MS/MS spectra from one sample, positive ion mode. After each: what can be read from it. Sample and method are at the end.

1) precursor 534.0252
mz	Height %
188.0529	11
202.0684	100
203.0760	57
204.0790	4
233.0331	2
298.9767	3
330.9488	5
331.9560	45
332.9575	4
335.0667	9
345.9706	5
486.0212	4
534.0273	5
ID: No annotation. Observed at 2604 s.

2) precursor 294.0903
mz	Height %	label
132.0807	8	C9H10N+
146.0960	3
156.0808	2
160.0756	16	C10H10NO+
170.0964	18
171.1041	100
172.1076	8
174.0913	45
175.0987	9
186.0916	2
188.0708	4	C11H10NO2+
202.0862	4
203.0940	72
204.0974	6
221.0502	2
234.0579	7	C12H12NO2S+ loss of CH4N2O
236.0739	30
237.0768	2
279.0662	4
294.0905	40	C13H16N3O3S+ (precursor)
ID: Likely formula C13H15N3O3S ([M+H]+, ion C13H16N3O3S+). Observed at 2604 s.
Structure candidates for C13H15N3O3S [M+H]+, most likely first: CN(C)c1cccc2c(S(=O)(=O)NNC=O)cccc12 (in silico) 0.13 | none of these 0.87

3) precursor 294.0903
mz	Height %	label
132.0808	7	C9H10N+
146.0966	2
156.0795	2
160.0756	15	C10H10NO+
170.0963	19
171.1041	100
172.1075	8
174.0912	41
175.0987	9
188.0704	5	C11H10NO2+
202.0865	2
203.0939	65
204.0974	4
234.0579	6	C12H12NO2S+ loss of CH4N2O
236.0739	32
237.0775	3
279.0669	5
294.0903	40	C13H16N3O3S+ (precursor)
ID: Likely formula C13H15N3O3S ([M+H]+, ion C13H16N3O3S+). Observed at 2607 s.
Structure candidates for C13H15N3O3S [M+H]+, most likely first: CN(C)c1cccc2c(S(=O)(=O)NNC=O)cccc12 (in silico) 0.13 | none of these 0.87

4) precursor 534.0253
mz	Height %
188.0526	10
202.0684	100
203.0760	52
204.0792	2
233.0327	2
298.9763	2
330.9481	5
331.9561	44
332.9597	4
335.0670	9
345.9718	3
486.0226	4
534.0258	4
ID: No confident match or formula. Observed at 2605 s.

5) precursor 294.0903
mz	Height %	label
132.0809	7	C9H10N+
160.0755	12	C10H10NO+
170.0964	18
171.1041	100
172.1076	7
174.0913	40
175.0988	9
188.0703	4	C11H10NO2+
202.0865	3
203.0939	60
204.0973	5
234.0585	6	C12H12NO2S+ loss of CH4N2O
236.0739	28
237.0776	3
279.0670	4
294.0903	37	C13H16N3O3S+ (precursor)
ID: Likely formula C13H15N3O3S ([M+H]+, ion C13H16N3O3S+). Observed at 2605 s.
Structure candidates for C13H15N3O3S [M+H]+, most likely first: CN(C)c1cccc2c(S(=O)(=O)NNC=O)cccc12 (in silico) 0.13 | none of these 0.87

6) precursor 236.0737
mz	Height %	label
132.0810	2	C9H10N+
157.0888	2
160.0754	4	C10H10NO+ loss of C2H4OS
171.1044	14
172.0759	5	C11H10NO+ loss of CH4OS
174.0134	15
174.0914	6
175.0199	1
175.0985	3
188.0713	1
190.0678	1
203.0399	3
203.0940	23
204.0970	1
218.0633	20	C12H12NOS+ loss of H2O
221.0504	35
222.0539	1
236.0739	100
ID: The ion is C12H14NO2S+. Possibly formed in the source. Observed at 2604 s.

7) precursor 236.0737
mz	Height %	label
132.0809	2	C9H10N+
157.0891	2
160.0756	4	C10H10NO+ loss of C2H4OS
171.1041	15
172.0753	5	C11H10NO+ loss of CH4OS
174.0132	13
174.0914	9
175.0195	1
175.0984	2
188.0699	1
203.0409	3
203.0939	24
204.0972	1
218.0633	16	C12H12NOS+ loss of H2O
219.0682	2
220.0253	1
221.0503	38
222.0534	2
236.0738	100
ID: The ion is C12H14NO2S+. Likely class: Naphthalenes. Possibly formed in the source. Possibly an in-source product of scan 2. Observed at 2605 s.

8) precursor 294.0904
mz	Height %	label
132.0808	5	C9H10N+
156.0805	2
160.0754	11	C10H10NO+
170.0964	19
171.1041	100
172.1075	9
174.0911	32
175.0982	7
188.0705	3
202.0862	4
203.0939	50
204.0970	3
234.0582	5	C12H12NO2S+ loss of CH4N2O
236.0739	27
237.0768	2
279.0667	3
294.0903	31	C13H16N3O3S+ (precursor)
ID: Likely formula C13H15N3O3S ([M+H]+, ion C13H16N3O3S+). Observed at 2606 s.
Structure candidates for C13H15N3O3S [M+H]+, most likely first: CN(C)c1cccc2c(S(=O)(=O)NNC=O)cccc12 (in silico) 0.13 | none of these 0.87

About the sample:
Source given for the study: environmental samples
Study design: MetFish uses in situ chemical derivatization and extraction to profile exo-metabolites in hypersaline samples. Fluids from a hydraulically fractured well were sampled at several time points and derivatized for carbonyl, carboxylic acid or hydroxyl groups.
Method: carbonyl derivatization
Material: fracking fluid
Study: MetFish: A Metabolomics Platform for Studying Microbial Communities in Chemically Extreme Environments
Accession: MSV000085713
